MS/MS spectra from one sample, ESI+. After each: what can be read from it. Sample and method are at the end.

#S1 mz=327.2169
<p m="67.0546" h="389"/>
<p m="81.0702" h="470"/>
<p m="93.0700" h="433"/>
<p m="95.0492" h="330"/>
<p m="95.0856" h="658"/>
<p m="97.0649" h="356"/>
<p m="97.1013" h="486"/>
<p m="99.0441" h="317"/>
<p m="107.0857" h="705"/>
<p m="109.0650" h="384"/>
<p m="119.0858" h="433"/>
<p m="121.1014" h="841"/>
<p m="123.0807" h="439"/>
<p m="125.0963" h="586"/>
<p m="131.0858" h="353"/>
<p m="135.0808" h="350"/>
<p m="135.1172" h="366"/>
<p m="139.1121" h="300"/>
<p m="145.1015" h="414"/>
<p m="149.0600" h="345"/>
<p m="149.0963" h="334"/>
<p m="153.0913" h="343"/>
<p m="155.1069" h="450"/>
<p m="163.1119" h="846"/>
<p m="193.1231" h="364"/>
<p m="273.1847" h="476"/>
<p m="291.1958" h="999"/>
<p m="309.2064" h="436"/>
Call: The ion is C18H31O5+. (p = 0.94). Retention 3.7 min.
Fragment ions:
m/z 67.0546 C5H7+
m/z 81.0702 C6H9+
m/z 93.0700 C7H9+
m/z 95.0492 C6H7O+
m/z 95.0856 C7H11+
m/z 97.0649 C6H9O+
m/z 97.1013 C7H13+
m/z 99.0441 C5H7O2+
m/z 107.0857 C8H11+
m/z 109.0650 C7H9O+
m/z 119.0858 C9H11+
m/z 121.1014 C9H13+
m/z 123.0807 C8H11O+
m/z 125.0963 C8H13O+
m/z 131.0858 C10H11+ loss of C8H20O5
m/z 135.0808 C9H11O+ loss of C9H20O4
m/z 135.1172 C10H15+ loss of C8H16O5
m/z 139.1121 C9H15O+ loss of C9H16O4
m/z 145.1015 C11H13+ loss of C7H18O5
m/z 149.0600 C9H9O2+ loss of C9H22O3
m/z 149.0963 C10H13O+ loss of C8H18O4
m/z 153.0913 C9H13O2+ loss of C9H18O3
m/z 155.1069 C9H15O2+ loss of C9H16O3
m/z 163.1119 C11H15O+ loss of C7H16O4
m/z 193.1231 C12H17O2+ loss of C6H14O3
m/z 273.1847 C18H25O2+ loss of 3 H2O
m/z 291.1958 C18H27O3+ loss of 2 H2O
m/z 309.2064 C18H29O4+ loss of H2O

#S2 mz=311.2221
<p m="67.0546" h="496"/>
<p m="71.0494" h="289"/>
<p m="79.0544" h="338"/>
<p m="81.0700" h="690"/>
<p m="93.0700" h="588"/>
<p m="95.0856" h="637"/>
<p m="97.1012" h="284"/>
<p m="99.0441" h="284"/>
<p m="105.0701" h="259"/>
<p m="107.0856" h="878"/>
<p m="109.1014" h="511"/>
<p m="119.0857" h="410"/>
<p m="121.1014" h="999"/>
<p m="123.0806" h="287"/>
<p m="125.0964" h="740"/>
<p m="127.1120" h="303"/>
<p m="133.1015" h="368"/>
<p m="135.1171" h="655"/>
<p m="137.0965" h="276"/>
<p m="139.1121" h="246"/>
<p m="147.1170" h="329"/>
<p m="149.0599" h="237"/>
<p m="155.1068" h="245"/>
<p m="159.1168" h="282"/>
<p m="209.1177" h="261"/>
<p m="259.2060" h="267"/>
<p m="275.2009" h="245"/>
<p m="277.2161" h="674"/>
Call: Tentative composition C18H31O4+. (p = 0.77). Retention 3.7 min.
Fragment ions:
m/z 67.0546 C5H7+
m/z 71.0494 C4H7O+
m/z 79.0544 C6H7+
m/z 81.0700 C6H9+
m/z 93.0700 C7H9+
m/z 95.0856 C7H11+
m/z 97.1012 C7H13+
m/z 99.0441 C5H7O2+
m/z 105.0701 C8H9+
m/z 107.0856 C8H11+
m/z 109.1014 C8H13+
m/z 119.0857 C9H11+ loss of C9H20O4
m/z 121.1014 C9H13+ loss of C9H18O4
m/z 123.0806 C8H11O+ loss of C10H20O3
m/z 125.0964 C8H13O+ loss of C10H18O3
m/z 127.1120 C8H15O+ loss of C10H16O3
m/z 133.1015 C10H13+ loss of C8H18O4
m/z 135.1171 C10H15+ loss of C8H16O4
m/z 137.0965 C9H13O+ loss of C9H18O3
m/z 139.1121 C9H15O+ loss of C9H16O3
m/z 147.1170 C11H15+ loss of C7H16O4
m/z 149.0599 C9H9O2+ loss of C9H22O2
m/z 155.1068 C9H15O2+ loss of C9H16O2
m/z 159.1168 C12H15+ loss of C6H16O4
m/z 209.1177 C12H17O3+ loss of C6H14O
m/z 275.2009 C18H27O2+ loss of 2 H2O

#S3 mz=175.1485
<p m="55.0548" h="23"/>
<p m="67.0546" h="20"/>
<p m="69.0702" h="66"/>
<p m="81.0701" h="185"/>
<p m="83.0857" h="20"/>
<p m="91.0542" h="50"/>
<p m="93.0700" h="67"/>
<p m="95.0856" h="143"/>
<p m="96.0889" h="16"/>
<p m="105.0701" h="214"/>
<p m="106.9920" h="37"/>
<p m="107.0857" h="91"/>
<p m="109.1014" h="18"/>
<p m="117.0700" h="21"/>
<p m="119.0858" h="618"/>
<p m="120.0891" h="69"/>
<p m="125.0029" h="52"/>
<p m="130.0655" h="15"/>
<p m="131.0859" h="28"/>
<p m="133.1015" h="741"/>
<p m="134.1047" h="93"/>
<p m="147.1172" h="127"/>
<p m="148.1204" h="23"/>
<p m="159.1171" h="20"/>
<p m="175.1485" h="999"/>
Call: The ion is C13H19+. (p = 1.00). Retention 3.7 min.
Fragment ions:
m/z 69.0702 C5H9+ loss of C8H10
m/z 81.0701 C6H9+ loss of C7H10
m/z 91.0542 C7H7+ loss of C6H12
m/z 93.0700 C7H9+ loss of C6H10
m/z 95.0856 C7H11+ loss of C6H8
m/z 105.0701 C8H9+ loss of C5H10
m/z 107.0857 C8H11+ loss of C5H8
m/z 119.0858 C9H11+ loss of C4H8
m/z 133.1015 C10H13+ loss of C3H6
m/z 147.1172 C11H15+ loss of C2H4
m/z 175.1485 C13H19+ (precursor)

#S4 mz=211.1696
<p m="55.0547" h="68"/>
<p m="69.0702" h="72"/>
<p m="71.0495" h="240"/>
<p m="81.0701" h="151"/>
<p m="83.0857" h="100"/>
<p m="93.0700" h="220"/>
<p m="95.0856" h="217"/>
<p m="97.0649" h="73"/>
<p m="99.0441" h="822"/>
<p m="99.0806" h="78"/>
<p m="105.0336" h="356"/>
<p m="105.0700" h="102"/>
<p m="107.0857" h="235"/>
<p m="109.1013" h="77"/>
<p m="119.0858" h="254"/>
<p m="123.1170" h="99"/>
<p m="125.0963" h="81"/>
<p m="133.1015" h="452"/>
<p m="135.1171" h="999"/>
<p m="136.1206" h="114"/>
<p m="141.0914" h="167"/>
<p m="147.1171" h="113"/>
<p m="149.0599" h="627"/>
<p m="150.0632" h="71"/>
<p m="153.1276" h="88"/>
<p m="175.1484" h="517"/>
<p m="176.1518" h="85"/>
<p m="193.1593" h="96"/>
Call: Ion C13H23O2+, likely [M+H]+ of C13H22O2; structure open. (p = 0.99). Retention 3.7 min.
Fragment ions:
m/z 55.0547 C4H7+ loss of C9H16O2
m/z 69.0702 C5H9+ loss of C8H14O2
m/z 71.0495 C4H7O+ loss of C9H16O
m/z 81.0701 C6H9+ loss of C7H14O2
m/z 83.0857 C6H11+ loss of C7H12O2
m/z 93.0700 C7H9+ loss of C6H14O2
m/z 95.0856 C7H11+ loss of C6H12O2
m/z 97.0649 C6H9O+ loss of C7H14O
m/z 99.0441 C5H7O2+ loss of C8H16
m/z 99.0806 C6H11O+ loss of C7H12O
m/z 105.0700 C8H9+ loss of C5H14O2
m/z 107.0857 C8H11+ loss of C5H12O2
m/z 109.1013 C8H13+ loss of C5H10O2
m/z 123.1170 C9H15+ loss of C4H8O2
m/z 125.0963 C8H13O+ loss of C5H10O
m/z 133.1015 C10H13+ loss of C3H10O2
m/z 135.1171 C10H15+ loss of C3H8O2
m/z 141.0914 C8H13O2+ loss of C5H10
m/z 147.1171 C11H15+ loss of C2H8O2
m/z 153.1276 C10H17O+ loss of C3H6O
m/z 175.1484 C13H19+ loss of 2 H2O
m/z 193.1593 C13H21O+ loss of H2O

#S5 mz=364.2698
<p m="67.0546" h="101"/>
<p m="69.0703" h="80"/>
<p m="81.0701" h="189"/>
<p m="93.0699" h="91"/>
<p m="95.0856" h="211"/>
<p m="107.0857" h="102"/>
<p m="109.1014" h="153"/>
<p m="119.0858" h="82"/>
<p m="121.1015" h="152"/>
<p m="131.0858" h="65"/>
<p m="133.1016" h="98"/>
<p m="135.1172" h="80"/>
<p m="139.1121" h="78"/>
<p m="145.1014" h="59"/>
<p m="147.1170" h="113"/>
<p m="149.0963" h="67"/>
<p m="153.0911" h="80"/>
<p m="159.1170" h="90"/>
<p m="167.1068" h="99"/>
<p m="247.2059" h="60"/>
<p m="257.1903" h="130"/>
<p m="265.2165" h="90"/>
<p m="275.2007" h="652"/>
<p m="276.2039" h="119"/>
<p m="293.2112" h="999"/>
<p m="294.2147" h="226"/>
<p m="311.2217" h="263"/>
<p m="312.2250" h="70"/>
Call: Ion C18H38NO6+, likely [M+NH4]+ of C18H34O6; structure open. (p = 0.98). Retention 3.8 min.
Ranked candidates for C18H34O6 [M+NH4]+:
Phloionic acid, O=C(O)CCCCCCCC(O)C(O)CCCCCCCC(=O)O, p=0.46
not listed, p=0.54
Fragment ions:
m/z 67.0546 C5H7+
m/z 69.0703 C5H9+
m/z 81.0701 C6H9+
m/z 93.0699 C7H9+
m/z 95.0856 C7H11+
m/z 107.0857 C8H11+
m/z 109.1014 C8H13+
m/z 119.0858 C9H11+
m/z 121.1015 C9H13+
m/z 131.0858 C10H11+
m/z 133.1016 C10H13+
m/z 135.1172 C10H15+
m/z 139.1121 C9H15O+
m/z 145.1014 C11H13+
m/z 147.1170 C11H15+
m/z 149.0963 C10H13O+
m/z 153.0911 C9H13O2+
m/z 159.1170 C12H15+
m/z 167.1068 C10H15O2+ loss of C8H23NO4
m/z 247.2059 C17H27O+ loss of CH11NO5
m/z 265.2165 C17H29O2+ loss of CH9NO4
m/z 275.2007 C18H27O2+ loss of H11NO4
m/z 293.2112 C18H29O3+ loss of H9NO3
m/z 311.2217 C18H31O4+ loss of 2 H2O + NH3

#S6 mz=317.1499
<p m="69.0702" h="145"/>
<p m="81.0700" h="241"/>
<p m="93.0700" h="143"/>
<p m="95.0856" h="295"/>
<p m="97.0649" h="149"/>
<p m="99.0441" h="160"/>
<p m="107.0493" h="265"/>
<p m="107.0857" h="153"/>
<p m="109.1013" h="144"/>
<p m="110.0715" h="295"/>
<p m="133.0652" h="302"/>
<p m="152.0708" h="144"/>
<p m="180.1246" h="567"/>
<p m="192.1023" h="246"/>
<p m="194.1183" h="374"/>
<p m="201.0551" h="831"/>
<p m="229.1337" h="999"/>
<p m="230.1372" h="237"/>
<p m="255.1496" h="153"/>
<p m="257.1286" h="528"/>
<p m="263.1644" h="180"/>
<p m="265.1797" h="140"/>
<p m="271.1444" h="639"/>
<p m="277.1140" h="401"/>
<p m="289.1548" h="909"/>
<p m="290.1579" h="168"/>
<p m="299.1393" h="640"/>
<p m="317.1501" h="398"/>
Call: Ion C17H21N2O4+, likely [M+H]+ of C17H20N2O4; structure open. (p = 0.76). Retention 3.8 min.
Fragment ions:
m/z 69.0702 C5H9+
m/z 81.0700 C6H9+
m/z 93.0700 C7H9+
m/z 95.0856 C7H11+
m/z 97.0649 C6H9O+
m/z 99.0441 C5H7O2+
m/z 107.0493 C7H7O+
m/z 107.0857 C8H11+
m/z 109.1013 C8H13+
m/z 133.0652 C9H9O+ loss of C8H12N2O3
m/z 152.0708 C8H10NO2+ loss of C9H11NO2
m/z 192.1023 C11H14NO2+ loss of C6H7NO2
m/z 194.1183 C11H16NO2+ loss of C6H5NO2
m/z 201.0551 C12H9O3+ loss of C5H12N2O
m/z 229.1337 C14H17N2O+ loss of C3H4O3
m/z 255.1496 C16H19N2O+ loss of CH2O3
m/z 257.1286 C15H17N2O2+ loss of C2H4O2
m/z 271.1444 C16H19N2O2+ loss of CH2O2
m/z 289.1548 C16H21N2O3+ loss of CO
m/z 299.1393 C17H19N2O3+ loss of H2O
m/z 317.1501 C17H21N2O4+ (precursor)

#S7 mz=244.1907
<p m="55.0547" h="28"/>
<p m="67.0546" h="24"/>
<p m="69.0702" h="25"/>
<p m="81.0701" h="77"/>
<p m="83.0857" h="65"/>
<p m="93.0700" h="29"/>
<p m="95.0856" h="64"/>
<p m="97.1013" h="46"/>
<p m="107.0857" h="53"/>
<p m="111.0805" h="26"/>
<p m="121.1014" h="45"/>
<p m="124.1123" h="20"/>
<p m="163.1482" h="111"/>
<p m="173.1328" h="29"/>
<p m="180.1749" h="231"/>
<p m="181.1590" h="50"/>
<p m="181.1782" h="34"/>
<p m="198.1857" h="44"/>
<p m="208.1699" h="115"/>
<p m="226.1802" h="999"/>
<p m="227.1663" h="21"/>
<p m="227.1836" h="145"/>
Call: Ion C13H26NO3+, likely [M+H]+ of C13H25NO3; structure open. Class: Fatty Acyls. (p = 0.98). Retention 3.8 min.
Ranked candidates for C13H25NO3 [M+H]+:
13-amino-13-oxotridecanoic acid, NC(=O)CCCCCCCCCCCC(=O)O (in silico), p=0.21
not listed, p=0.79
Fragment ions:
m/z 81.0701 C6H9+ loss of C7H17NO3
m/z 83.0857 C6H11+ loss of C7H15NO3
m/z 95.0856 C7H11+ loss of C6H15NO3
m/z 97.1013 C7H13+ loss of C6H13NO3
m/z 107.0857 C8H11+ loss of C5H15NO3
m/z 121.1014 C9H13+ loss of C4H13NO3
m/z 163.1482 C12H19+ loss of CH7NO3
m/z 180.1749 C12H22N+ loss of CH2O2 + H2O
m/z 181.1590 C12H21O+ loss of CH5NO2
m/z 198.1857 C12H24NO+ loss of CH2O2
m/z 208.1699 C13H22NO+ loss of 2 H2O
m/z 226.1802 C13H24NO2+ loss of H2O

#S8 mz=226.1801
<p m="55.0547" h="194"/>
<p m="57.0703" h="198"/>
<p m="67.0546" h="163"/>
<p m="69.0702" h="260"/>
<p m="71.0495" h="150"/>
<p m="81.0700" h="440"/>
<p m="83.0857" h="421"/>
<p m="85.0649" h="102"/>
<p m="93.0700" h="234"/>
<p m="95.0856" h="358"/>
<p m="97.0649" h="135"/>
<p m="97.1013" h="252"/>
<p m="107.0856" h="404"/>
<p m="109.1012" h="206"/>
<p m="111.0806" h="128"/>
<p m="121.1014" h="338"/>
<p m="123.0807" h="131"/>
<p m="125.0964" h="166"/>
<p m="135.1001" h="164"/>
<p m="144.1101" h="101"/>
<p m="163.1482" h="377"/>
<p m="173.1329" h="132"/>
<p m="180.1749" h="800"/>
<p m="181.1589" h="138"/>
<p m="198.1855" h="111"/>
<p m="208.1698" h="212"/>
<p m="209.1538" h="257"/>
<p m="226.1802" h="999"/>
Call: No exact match. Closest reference: FA 13:1;O2 ([M+H-H2O]+ 227.1642), shifted by -0.9840 (+HN -O). That gives C13H24NO2+. The formula is firmer than the structure. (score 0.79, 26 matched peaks) Possibly an in-source product of S7. Retention 3.8 min.
Fragment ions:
m/z 55.0547 C4H7+ loss of C9H17NO2
m/z 57.0703 C4H9+ loss of C9H15NO2
m/z 67.0546 C5H7+ loss of C8H17NO2
m/z 69.0702 C5H9+ loss of C8H15NO2
m/z 71.0495 C4H7O+ loss of C9H17NO
m/z 81.0700 C6H9+ loss of C7H15NO2
m/z 83.0857 C6H11+ loss of C7H13NO2
m/z 85.0649 C5H9O+ loss of C8H15NO
m/z 93.0700 C7H9+ loss of C6H15NO2
m/z 95.0856 C7H11+ loss of C6H13NO2
m/z 97.0649 C6H9O+ loss of C7H15NO
m/z 97.1013 C7H13+ loss of C6H11NO2
m/z 107.0856 C8H11+ loss of C5H13NO2
m/z 109.1012 C8H13+ loss of C5H11NO2
m/z 111.0806 C7H11O+ loss of C6H13NO
m/z 121.1014 C9H13+ loss of C4H11NO2
m/z 125.0964 C8H13O+ loss of C5H11NO
m/z 163.1482 C12H19+ loss of CH5NO2
m/z 180.1749 C12H22N+ loss of CH2O2
m/z 181.1589 C12H21O+ loss of CH3NO
m/z 226.1802 C13H24NO2+ (precursor)

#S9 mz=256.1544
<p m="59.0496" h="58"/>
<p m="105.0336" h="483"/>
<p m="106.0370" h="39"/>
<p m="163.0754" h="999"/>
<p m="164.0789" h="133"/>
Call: Ion C13H22NO4+, likely [M+NH4]+ of C13H18O4; structure open. Class: Benzene and substituted derivatives. (p = 0.98). Retention 3.8 min.
Ranked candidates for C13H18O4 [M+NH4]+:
1-(2-hydroxypropoxy)propan-2-yl benzoate, CC(O)COCC(C)OC(=O)c1ccccc1, p=0.13
1-(1-hydroxypropan-2-yloxy)propan-2-yl benzoate, CC(CO)OCC(C)OC(=O)c1ccccc1, p=0.10
2-(2-hydroxypropoxy)propyl benzoate, CC(O)COC(C)COC(=O)c1ccccc1, p=0.04
2-(1-hydroxypropan-2-yloxy)propyl benzoate, CC(CO)OC(C)COC(=O)c1ccccc1, p=0.03
not listed, p=0.70
Fragment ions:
m/z 59.0496 C3H7O+ loss of C10H15NO3
m/z 105.0336 C7H5O+ loss of C6H17NO3
m/z 163.0754 C10H11O2+ loss of C3H11NO2

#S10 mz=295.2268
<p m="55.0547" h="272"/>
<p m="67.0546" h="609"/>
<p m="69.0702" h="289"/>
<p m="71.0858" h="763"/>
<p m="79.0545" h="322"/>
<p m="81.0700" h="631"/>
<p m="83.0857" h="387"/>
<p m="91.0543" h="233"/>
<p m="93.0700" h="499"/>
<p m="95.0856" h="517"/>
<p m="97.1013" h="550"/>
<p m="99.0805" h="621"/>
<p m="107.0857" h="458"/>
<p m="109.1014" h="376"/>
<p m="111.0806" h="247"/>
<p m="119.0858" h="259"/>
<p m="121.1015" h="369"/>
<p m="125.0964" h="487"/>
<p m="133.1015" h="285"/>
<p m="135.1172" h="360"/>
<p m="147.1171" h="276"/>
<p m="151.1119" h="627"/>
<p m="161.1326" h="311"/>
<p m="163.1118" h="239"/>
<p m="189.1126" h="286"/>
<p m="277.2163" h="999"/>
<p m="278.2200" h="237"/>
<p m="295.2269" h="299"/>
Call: The ion is C18H31O3+. (p = 1.00). Retention 3.8 min.
Fragment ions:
m/z 55.0547 C4H7+
m/z 67.0546 C5H7+
m/z 69.0702 C5H9+
m/z 71.0858 C5H11+
m/z 79.0545 C6H7+
m/z 81.0700 C6H9+
m/z 83.0857 C6H11+
m/z 91.0543 C7H7+
m/z 93.0700 C7H9+
m/z 95.0856 C7H11+
m/z 97.1013 C7H13+ loss of C11H18O3
m/z 99.0805 C6H11O+ loss of C12H20O2
m/z 107.0857 C8H11+ loss of C10H20O3
m/z 109.1014 C8H13+ loss of C10H18O3
m/z 111.0806 C7H11O+ loss of C11H20O2
m/z 119.0858 C9H11+ loss of C9H20O3
m/z 121.1015 C9H13+ loss of C9H18O3
m/z 125.0964 C8H13O+ loss of C10H18O2
m/z 133.1015 C10H13+ loss of C8H18O3
m/z 135.1172 C10H15+ loss of C8H16O3
m/z 147.1171 C11H15+ loss of C7H16O3
m/z 151.1119 C10H15O+ loss of C8H16O2
m/z 161.1326 C12H17+ loss of C6H14O3
m/z 163.1118 C11H15O+ loss of C7H16O2
m/z 277.2163 C18H29O2+ loss of H2O
m/z 295.2269 C18H31O3+ (precursor)

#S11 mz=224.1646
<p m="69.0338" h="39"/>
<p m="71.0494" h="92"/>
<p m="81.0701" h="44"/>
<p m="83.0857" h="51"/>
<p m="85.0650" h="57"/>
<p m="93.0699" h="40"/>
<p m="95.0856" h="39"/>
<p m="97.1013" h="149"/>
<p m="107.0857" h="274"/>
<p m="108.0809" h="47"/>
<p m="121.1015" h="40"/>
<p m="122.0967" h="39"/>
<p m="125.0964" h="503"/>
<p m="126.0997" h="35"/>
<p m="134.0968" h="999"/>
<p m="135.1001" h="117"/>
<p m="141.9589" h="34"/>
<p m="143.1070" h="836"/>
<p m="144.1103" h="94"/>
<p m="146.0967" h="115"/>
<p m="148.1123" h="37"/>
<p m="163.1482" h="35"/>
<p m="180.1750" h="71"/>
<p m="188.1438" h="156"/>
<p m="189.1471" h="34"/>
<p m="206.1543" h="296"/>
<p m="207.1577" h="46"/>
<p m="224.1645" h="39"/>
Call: The ion is C13H22NO2+. (p = 1.00). Retention 3.9 min.
Fragment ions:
m/z 71.0494 C4H7O+ loss of C9H15NO
m/z 81.0701 C6H9+ loss of C7H13NO2
m/z 83.0857 C6H11+ loss of C7H11NO2
m/z 85.0650 C5H9O+ loss of C8H13NO
m/z 97.1013 C7H13+ loss of C6H9NO2
m/z 107.0857 C8H11+ loss of C5H11NO2
m/z 108.0809 C7H10N+ loss of C6H12O2
m/z 121.1015 C9H13+ loss of C4H9NO2
m/z 125.0964 C8H13O+ loss of C5H9NO
m/z 134.0968 C9H12N+ loss of C4H10O2
m/z 143.1070 C8H15O2+ loss of C5H7N
m/z 146.0967 C10H12N+ loss of C3H10O2
m/z 180.1750 C12H22N+ loss of CO2
m/z 188.1438 C13H18N+ loss of 2 H2O
m/z 206.1543 C13H20NO+ loss of H2O
m/z 224.1645 C13H22NO2+ (precursor)

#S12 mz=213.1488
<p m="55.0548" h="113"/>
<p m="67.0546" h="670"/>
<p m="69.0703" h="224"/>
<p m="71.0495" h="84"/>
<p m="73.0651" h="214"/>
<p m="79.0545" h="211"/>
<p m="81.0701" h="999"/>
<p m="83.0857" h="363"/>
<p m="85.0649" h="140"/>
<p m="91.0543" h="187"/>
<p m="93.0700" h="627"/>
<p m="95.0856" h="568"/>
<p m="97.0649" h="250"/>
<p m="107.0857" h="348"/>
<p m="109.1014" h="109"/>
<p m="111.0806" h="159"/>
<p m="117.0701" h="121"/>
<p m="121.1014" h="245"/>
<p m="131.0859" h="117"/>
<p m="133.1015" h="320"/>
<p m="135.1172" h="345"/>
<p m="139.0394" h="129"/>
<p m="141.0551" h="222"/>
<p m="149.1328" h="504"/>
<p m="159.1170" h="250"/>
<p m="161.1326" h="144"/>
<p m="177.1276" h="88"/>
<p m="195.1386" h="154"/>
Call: The ion is C12H21O3+. (p = 1.00). Retention 3.9 min.
Fragment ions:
m/z 55.0548 C4H7+ loss of C8H14O3
m/z 67.0546 C5H7+ loss of C7H14O3
m/z 69.0703 C5H9+ loss of C7H12O3
m/z 71.0495 C4H7O+ loss of C8H14O2
m/z 73.0651 C4H9O+ loss of C8H12O2
m/z 79.0545 C6H7+ loss of C6H14O3
m/z 81.0701 C6H9+ loss of C6H12O3
m/z 83.0857 C6H11+ loss of C6H10O3
m/z 85.0649 C5H9O+ loss of C7H12O2
m/z 91.0543 C7H7+ loss of C5H14O3
m/z 93.0700 C7H9+ loss of C5H12O3
m/z 95.0856 C7H11+ loss of C5H10O3
m/z 97.0649 C6H9O+ loss of C6H12O2
m/z 107.0857 C8H11+ loss of C4H10O3
m/z 109.1014 C8H13+ loss of C4H8O3
m/z 111.0806 C7H11O+ loss of C5H10O2
m/z 117.0701 C9H9+ loss of C3H12O3
m/z 121.1014 C9H13+ loss of C3H8O3
m/z 131.0859 C10H11+ loss of C2H10O3
m/z 133.1015 C10H13+ loss of C2H8O3
m/z 135.1172 C10H15+ loss of C2H6O3
m/z 141.0551 C7H9O3+ loss of C5H12
m/z 149.1328 C11H17+ loss of CH2O2 + H2O
m/z 159.1170 C12H15+ loss of 3 H2O
m/z 177.1276 C12H17O+ loss of 2 H2O
m/z 195.1386 C12H19O2+ loss of H2O

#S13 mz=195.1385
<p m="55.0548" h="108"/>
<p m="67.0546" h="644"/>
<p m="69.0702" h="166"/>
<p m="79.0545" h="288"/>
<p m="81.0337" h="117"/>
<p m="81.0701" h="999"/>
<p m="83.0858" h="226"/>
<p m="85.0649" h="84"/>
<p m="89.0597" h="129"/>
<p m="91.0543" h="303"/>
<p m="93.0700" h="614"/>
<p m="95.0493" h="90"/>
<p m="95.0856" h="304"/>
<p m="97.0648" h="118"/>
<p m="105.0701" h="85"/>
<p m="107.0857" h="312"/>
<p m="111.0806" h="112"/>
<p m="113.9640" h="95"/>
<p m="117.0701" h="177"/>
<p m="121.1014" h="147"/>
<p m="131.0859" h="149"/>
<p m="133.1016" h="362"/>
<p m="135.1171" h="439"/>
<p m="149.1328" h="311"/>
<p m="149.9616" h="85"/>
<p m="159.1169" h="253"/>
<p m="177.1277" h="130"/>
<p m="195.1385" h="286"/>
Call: The ion is C12H19O2+. (p = 1.00) Possibly an in-source product of S12. Retention 3.9 min.
Fragment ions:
m/z 55.0548 C4H7+ loss of C8H12O2
m/z 67.0546 C5H7+ loss of C7H12O2
m/z 69.0702 C5H9+ loss of C7H10O2
m/z 79.0545 C6H7+ loss of C6H12O2
m/z 81.0337 C5H5O+ loss of C7H14O
m/z 81.0701 C6H9+ loss of C6H10O2
m/z 83.0858 C6H11+ loss of C6H8O2
m/z 85.0649 C5H9O+ loss of C7H10O
m/z 91.0543 C7H7+ loss of C5H12O2
m/z 93.0700 C7H9+ loss of C5H10O2
m/z 95.0493 C6H7O+ loss of C6H12O
m/z 95.0856 C7H11+ loss of C5H8O2
m/z 97.0648 C6H9O+ loss of C6H10O
m/z 105.0701 C8H9+ loss of C4H10O2
m/z 107.0857 C8H11+ loss of C4H8O2
m/z 111.0806 C7H11O+ loss of C5H8O
m/z 117.0701 C9H9+ loss of C3H10O2
m/z 121.1014 C9H13+ loss of C3H6O2
m/z 131.0859 C10H11+ loss of C2H8O2
m/z 133.1016 C10H13+ loss of C2H6O2
m/z 135.1171 C10H15+ loss of C2H4O2
m/z 149.1328 C11H17+ loss of CH2O2
m/z 159.1169 C12H15+ loss of 2 H2O
m/z 177.1277 C12H17O+ loss of H2O
m/z 195.1385 C12H19O2+ (precursor)

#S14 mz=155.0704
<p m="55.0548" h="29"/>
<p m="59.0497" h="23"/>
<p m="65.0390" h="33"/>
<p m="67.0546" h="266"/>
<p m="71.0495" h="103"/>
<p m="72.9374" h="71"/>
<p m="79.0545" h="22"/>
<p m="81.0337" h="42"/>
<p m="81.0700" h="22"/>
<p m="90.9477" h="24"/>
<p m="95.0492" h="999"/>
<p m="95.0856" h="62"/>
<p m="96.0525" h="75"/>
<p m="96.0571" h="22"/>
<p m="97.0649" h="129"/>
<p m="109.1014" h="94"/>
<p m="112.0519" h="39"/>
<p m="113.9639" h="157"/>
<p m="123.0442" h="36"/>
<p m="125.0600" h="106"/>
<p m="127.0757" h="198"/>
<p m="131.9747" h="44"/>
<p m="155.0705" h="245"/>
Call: The ion is C8H11O3+. (p = 1.00). Retention 3.9 min.
Fragment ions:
m/z 67.0546 C5H7+ loss of C3H4O3
m/z 71.0495 C4H7O+ loss of C4H4O2
m/z 81.0337 C5H5O+ loss of C3H6O2
m/z 95.0492 C6H7O+ loss of C2H4O2
m/z 97.0649 C6H9O+ loss of C2H2O2
m/z 125.0600 C7H9O2+ loss of CH2O
m/z 127.0757 C7H11O2+ loss of CO
m/z 155.0705 C8H11O3+ (precursor)

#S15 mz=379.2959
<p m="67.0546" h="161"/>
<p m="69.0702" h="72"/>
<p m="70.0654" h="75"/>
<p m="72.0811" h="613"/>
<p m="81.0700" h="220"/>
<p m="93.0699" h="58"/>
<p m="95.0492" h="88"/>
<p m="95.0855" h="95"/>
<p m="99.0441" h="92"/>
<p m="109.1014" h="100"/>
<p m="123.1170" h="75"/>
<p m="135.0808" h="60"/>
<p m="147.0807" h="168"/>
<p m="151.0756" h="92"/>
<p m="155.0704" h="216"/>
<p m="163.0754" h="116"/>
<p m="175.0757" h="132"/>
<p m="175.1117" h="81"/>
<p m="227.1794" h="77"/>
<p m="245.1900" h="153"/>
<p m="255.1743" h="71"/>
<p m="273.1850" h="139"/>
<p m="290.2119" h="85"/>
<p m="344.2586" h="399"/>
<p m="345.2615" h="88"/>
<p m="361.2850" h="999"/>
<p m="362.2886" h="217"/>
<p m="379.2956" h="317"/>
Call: Ion C22H39N2O3+, likely [M+H]+ of C22H38N2O3; structure open. (p = 0.88). Retention 3.9 min.
Fragment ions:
m/z 67.0546 C5H7+
m/z 69.0702 C5H9+
m/z 70.0654 C4H8N+
m/z 72.0811 C4H10N+
m/z 81.0700 C6H9+
m/z 93.0699 C7H9+
m/z 95.0492 C6H7O+
m/z 95.0855 C7H11+
m/z 99.0441 C5H7O2+
m/z 109.1014 C8H13+
m/z 123.1170 C9H15+
m/z 135.0808 C9H11O+
m/z 147.0807 C10H11O+
m/z 151.0756 C9H11O2+
m/z 155.0704 C8H11O3+
m/z 163.0754 C10H11O2+
m/z 175.0757 C11H11O2+
m/z 175.1117 C12H15O+
m/z 245.1900 C17H25O+ loss of C5H14N2O2
m/z 290.2119 C18H28NO2+ loss of C4H11NO
m/z 344.2586 C22H34NO2+ loss of H2O + NH3
m/z 361.2850 C22H37N2O2+ loss of H2O
m/z 379.2956 C22H39N2O3+ (precursor)

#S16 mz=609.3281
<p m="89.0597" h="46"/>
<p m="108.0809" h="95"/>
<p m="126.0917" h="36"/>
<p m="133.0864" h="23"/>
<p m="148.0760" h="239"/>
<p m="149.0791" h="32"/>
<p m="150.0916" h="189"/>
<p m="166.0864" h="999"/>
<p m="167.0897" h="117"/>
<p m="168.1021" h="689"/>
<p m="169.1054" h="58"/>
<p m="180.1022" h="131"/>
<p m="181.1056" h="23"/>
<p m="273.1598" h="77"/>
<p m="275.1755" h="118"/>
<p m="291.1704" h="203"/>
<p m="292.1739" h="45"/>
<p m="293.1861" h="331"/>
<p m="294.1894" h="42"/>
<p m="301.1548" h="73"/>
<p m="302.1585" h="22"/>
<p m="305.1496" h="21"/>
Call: The ion is C33H45N4O7+. Class: Tetrapyrroles and derivatives. (p = 0.96). Retention 3.9 min.
Fragment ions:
m/z 108.0809 C7H10N+
m/z 148.0760 C9H10NO+
m/z 150.0916 C9H12NO+
m/z 166.0864 C9H12NO2+
m/z 168.1021 C9H14NO2+
m/z 180.1022 C10H14NO2+
m/z 273.1598 C16H21N2O2+
m/z 275.1755 C16H23N2O2+
m/z 291.1704 C16H23N2O3+
m/z 293.1861 C16H25N2O3+
m/z 301.1548 C17H21N2O3+

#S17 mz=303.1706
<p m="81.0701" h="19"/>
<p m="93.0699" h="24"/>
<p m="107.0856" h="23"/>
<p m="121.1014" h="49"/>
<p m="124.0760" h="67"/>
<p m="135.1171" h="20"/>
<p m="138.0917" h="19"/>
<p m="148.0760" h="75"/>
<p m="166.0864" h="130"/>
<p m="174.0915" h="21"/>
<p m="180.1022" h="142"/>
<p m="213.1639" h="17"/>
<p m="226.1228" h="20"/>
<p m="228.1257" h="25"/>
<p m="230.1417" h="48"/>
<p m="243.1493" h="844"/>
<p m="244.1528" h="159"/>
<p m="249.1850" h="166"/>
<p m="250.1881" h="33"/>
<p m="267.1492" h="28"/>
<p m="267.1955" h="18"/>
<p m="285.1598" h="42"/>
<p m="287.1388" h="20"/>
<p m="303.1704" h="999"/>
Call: The ion is C17H23N2O3+. Class: Tetrapyrroles and derivatives. (p = 0.98). Retention 3.9 min.
Fragment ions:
m/z 121.1014 C9H13+ loss of C8H10N2O3
m/z 124.0760 C7H10NO+ loss of C10H13NO2
m/z 148.0760 C9H10NO+ loss of C8H13NO2
m/z 166.0864 C9H12NO2+ loss of C8H11NO
m/z 180.1022 C10H14NO2+ loss of C7H9NO
m/z 243.1493 C15H19N2O+ loss of C2H4O2
m/z 285.1598 C17H21N2O2+ loss of H2O
m/z 303.1704 C17H23N2O3+ (precursor)

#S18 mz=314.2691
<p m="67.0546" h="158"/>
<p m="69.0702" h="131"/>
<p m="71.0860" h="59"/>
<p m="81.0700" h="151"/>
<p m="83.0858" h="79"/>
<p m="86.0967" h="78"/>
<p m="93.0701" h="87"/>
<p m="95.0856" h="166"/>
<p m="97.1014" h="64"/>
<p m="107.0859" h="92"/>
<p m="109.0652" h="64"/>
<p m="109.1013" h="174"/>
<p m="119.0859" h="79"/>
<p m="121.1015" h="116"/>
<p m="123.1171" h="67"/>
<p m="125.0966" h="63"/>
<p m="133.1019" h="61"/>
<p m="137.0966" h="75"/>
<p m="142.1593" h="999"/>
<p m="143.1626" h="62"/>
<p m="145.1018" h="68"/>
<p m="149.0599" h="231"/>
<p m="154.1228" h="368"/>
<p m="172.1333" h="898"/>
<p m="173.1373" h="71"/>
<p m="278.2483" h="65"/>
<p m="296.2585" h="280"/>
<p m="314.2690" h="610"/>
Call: The ion is C18H36NO3+. (p = 0.99). Retention 4.0 min.
Fragment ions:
m/z 67.0546 C5H7+
m/z 69.0702 C5H9+
m/z 71.0860 C5H11+
m/z 81.0700 C6H9+
m/z 83.0858 C6H11+
m/z 86.0967 C5H12N+
m/z 93.0701 C7H9+
m/z 95.0856 C7H11+
m/z 97.1014 C7H13+
m/z 107.0859 C8H11+
m/z 109.0652 C7H9O+
m/z 109.1013 C8H13+
m/z 119.0859 C9H11+ loss of C9H25NO3
m/z 121.1015 C9H13+ loss of C9H23NO3
m/z 123.1171 C9H15+ loss of C9H21NO3
m/z 125.0966 C8H13O+ loss of C10H23NO2
m/z 133.1019 C10H13+ loss of C8H23NO3
m/z 137.0966 C9H13O+ loss of C9H23NO2
m/z 142.1593 C9H20N+ loss of C9H16O3
m/z 145.1018 C11H13+ loss of C7H23NO3
m/z 154.1228 C9H16NO+ loss of C9H20O2
m/z 172.1333 C9H18NO2+ loss of C9H18O
m/z 278.2483 C18H32NO+ loss of 2 H2O
m/z 296.2585 C18H34NO2+ loss of H2O
m/z 314.2690 C18H36NO3+ (precursor)

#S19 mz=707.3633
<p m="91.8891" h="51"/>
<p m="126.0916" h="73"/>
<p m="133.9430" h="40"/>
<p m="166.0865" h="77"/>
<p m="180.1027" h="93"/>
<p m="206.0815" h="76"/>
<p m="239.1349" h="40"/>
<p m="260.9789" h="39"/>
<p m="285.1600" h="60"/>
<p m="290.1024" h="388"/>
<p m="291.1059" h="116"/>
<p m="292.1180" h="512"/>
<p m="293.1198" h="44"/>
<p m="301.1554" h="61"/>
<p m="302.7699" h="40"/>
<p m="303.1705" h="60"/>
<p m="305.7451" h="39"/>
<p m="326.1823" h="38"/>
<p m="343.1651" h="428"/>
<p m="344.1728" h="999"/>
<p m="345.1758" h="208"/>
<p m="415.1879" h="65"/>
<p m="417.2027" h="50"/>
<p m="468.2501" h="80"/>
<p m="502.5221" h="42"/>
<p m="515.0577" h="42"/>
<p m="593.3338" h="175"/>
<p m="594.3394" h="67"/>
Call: Unassigned. Retention 4.0 min.

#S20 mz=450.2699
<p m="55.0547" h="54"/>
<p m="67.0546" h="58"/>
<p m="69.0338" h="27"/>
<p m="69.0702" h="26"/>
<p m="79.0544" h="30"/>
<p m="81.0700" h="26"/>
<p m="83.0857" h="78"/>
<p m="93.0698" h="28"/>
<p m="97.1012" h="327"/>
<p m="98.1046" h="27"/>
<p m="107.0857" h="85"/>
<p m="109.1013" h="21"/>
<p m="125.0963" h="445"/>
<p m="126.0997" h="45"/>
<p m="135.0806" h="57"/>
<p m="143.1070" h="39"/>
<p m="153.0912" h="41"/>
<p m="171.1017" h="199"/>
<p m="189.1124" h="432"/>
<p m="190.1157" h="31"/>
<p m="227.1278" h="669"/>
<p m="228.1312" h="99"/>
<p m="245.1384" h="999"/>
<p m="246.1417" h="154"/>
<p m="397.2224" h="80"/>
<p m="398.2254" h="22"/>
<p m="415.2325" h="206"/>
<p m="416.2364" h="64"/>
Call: Tentative composition C21H40NO9+. Retention 4.0 min.
Fragment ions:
m/z 55.0547 C4H7+
m/z 67.0546 C5H7+
m/z 83.0857 C6H11+
m/z 97.1012 C7H13+
m/z 107.0857 C8H11+
m/z 125.0963 C8H13O+
m/z 135.0806 C9H11O+
m/z 153.0912 C9H13O2+
m/z 171.1017 C9H15O3+
m/z 189.1124 C9H17O4+
m/z 227.1278 C12H19O4+
m/z 245.1384 C12H21O5+
m/z 397.2224 C21H33O7+ loss of 2 H2O + NH3
m/z 415.2325 C21H35O8+ loss of H2O + NH3

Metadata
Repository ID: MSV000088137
